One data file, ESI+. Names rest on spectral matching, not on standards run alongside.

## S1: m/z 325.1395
strong (>30%): 191.082 [C10H11N2O2+] 307.129 [C15H19N2O5+ loss of H2O] 211.105 325.141 [C15H21N2O6+ precursor] 86.097 [C5H12N+] 227.079 [C10H13NO5+•]
medium (5-30%): 70.065 [C4H8N+] 84.081 [C5H10N+] 124.076 [C7H10NO+] 81.034 [C5H5O+] 72.081 [C4H10N+] 175.123 [C11H15N2+] 69.034 [C4H5O+] 183.059 99.044 [C5H7O2+] 192.085 116.071 [C5H10NO2+] 308.133
Likely formula C15H20N2O6 ([M+H]+, ion C15H21N2O6+). Retention time: 2.5 min.
Chance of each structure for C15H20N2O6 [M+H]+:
- Quinoxalinedione + 2Methyl +, Cc1cc2[nH]c(=O)c(=O)n(CC(O)C(O)C(O)CO)c2cc1C 23%
- Cc1cc2[nH]c(=O)c(=O)n(C(O)C(O)C(O)CCO)c2cc1C (in silico) 4%
- not listed 73%

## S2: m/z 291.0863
strong (>30%): 139.039 [C7H7O3+]
medium (5-30%): 123.044 [C7H7O2+] 273.076 [C15H13O5+ loss of H2O] 159.092 121.029 [C7H5O2+] 151.039 [C8H7O3+] 140.043 273.123
weak (<5%): 144.081 119.049 [C8H7O+] 274.079
Likely formula C15H14O6 ([M+H]+, ion C15H15O6+). Retention time: 2.5 min.
Chance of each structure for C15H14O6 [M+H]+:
- epicatechin, Oc1cc(O)c2c(c1)OC(c1ccc(O)c(O)c1)C(O)C2 10%
- Robinetinidol, Oc1ccc2c(c1)OC(c1cc(O)c(O)c(O)c1)C(O)C2 3%
- not listed 87%

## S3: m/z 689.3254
strong (>30%): 70.065 [C4H8N+] 428.214 [C18H30N5O7+] 86.097 [C5H12N+]
medium (5-30%): 120.081 [C8H10N+] 331.161 [C13H23N4O6+] 234.109 [C8H16N3O5+] 147.077 [C5H11N2O3+] 234.124 [C12H16N3O2+] 126.055 [C6H8NO2+] 282.145 98.060 [C5H8NO+] 359.171 357.177 [C15H25N4O6+] 300.135 [C16H18N3O3+] 72.081 [C4H10N+] 429.216 228.134 [C10H18N3O3+] 213.124 [C10H17N2O3+]
Likely formula C31H44N8O10 ([M+H]+, ion C31H45N8O10+). Retention time: 2.5 min.

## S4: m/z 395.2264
strong (>30%): 395.226 [C17H32N4NaO5+ precursor] 282.142 [C11H21N3NaO4+]
medium (5-30%): 86.096 [C5H12N+] 169.058 [C5H10N2NaO3+] 110.071 [C5H8N3+] 120.081 [C8H10N+] 251.150 [C12H19N4O2+] 223.155 123.053 [C4H8N2NaO+] 72.081 [C4H10N+] 283.146 264.131 [C11H19N3NaO3+] 236.137 [C10H19N3NaO2+] 136.076 [C8H10NO+] 151.048 [C5H8N2NaO2+] 152.032 [C5H7NNaO3+] 180.102 [C10H14NO2+]
weak (<5%): 178.134 [C10H16N3+]
Likely formula C17H32N4O5 ([M+Na]+, ion C17H32N4NaO5+). Retention time: 2.6 min.

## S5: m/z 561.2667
strong (>30%): 300.155 [C13H22N3O5+] 70.065 [C4H8N+] 203.103 [C8H15N2O4+]
medium (5-30%): 120.081 [C8H10N+] 86.097 [C5H12N+] 301.159 234.124 [C12H16N3O2+] 247.111 [C16H13N3+•] 116.071 [C5H10NO2+] 359.171 130.065 [C9H8N+] 195.113 [C10H15N2O2+]
weak (<5%): 126.055 [C6H8NO2+] 84.081 [C5H10N+] 71.069 98.060 129.102 204.106
Likely formula C26H36N6O8 ([M+H]+, ion C26H37N6O8+). Class: Polypeptides. Retention time: 2.6 min.
Chance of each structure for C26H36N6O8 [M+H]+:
- NC(=O)CC(N)C(=O)NC(Cc1ccccc1)C(=O)N1CCCC1C(=O)N1CCCC1C(=O)NC(CO)C(=O)O (in silico) 22%
- not listed 78%

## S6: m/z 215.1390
strong (>30%): 197.129 [C10H17N2O2+ loss of H2O]
medium (5-30%): 179.118 [C10H15N2O+ loss of 2 H2O] 215.139 [C10H19N2O3+ precursor] 198.132
C10H18N2O3, seen as [M+H]+. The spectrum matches Dethiobiotin, N1C(=O)NC(CCCCCC(=O)O)C1C (MSI level 2). Belongs to Fatty Acyls. Retention time: 2.7 min.

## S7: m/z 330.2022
strong (>30%): 330.202 [C15H28N3O5+ precursor] 298.176 [C14H24N3O4+ loss of CH4O] 72.081 [C4H10N+]
medium (5-30%): 86.097 [C5H12N+] 173.129 [C8H17N2O2+] 70.065 [C4H8N+] 141.066 [C6H9N2O2+] 312.191 [C15H26N3O4+ loss of H2O] 85.029 [C4H5O2+] 132.102 [C6H14NO2+] 161.096 [C11H13O+] 60.045 [C2H6NO+] 129.102 [C6H13N2O+] 171.149 [C9H19N2O+] 122.027 193.122 [C12H17O2+] 106.050 [C3H8NO3+] 119.086 [C9H11+]
Ion formula probably C15H28N3O5+. Retention time: 2.7 min.

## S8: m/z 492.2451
strong (>30%): 159.113 [C7H15N2O2+] 306.145 [C15H20N3O4+] 188.071 [C11H10NO2+] 205.097 [C11H13N2O2+] 187.108 [C8H15N2O3+] 72.081 [C4H10N+] 74.060 [C3H8NO+]
medium (5-30%): 159.092 [C10H11N2+] 288.155 [C12H22N3O5+] 70.065 [C4H8N+] 307.148 86.096 [C5H12N+] 245.092 [C13H13N2O3+] 84.044 [C4H6NO+] 189.074 288.135 [C15H18N3O3+] 201.124 [C9H17N2O3+] 120.081 [C8H10N+]
Likely formula C23H33N5O7 ([M+H]+, ion C23H34N5O7+). Retention time: 2.7 min.
Chance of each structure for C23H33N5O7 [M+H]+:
- CC(C)C(NC(=O)C(N)CO)C(=O)NC(C(=O)NC(Cc1c[nH]c2ccccc12)C(=O)O)C(C)O (in silico) 21%
- not listed 79%

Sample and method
Organism: Homo sapiens
Instrument: Q Exactive
Study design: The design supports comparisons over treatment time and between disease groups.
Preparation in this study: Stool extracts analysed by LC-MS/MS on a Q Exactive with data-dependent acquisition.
Sample: clinical group: inflammatory bowel disease; material: feces; time: week 0
Project: Untargeted Metabolomics Samples UCSD
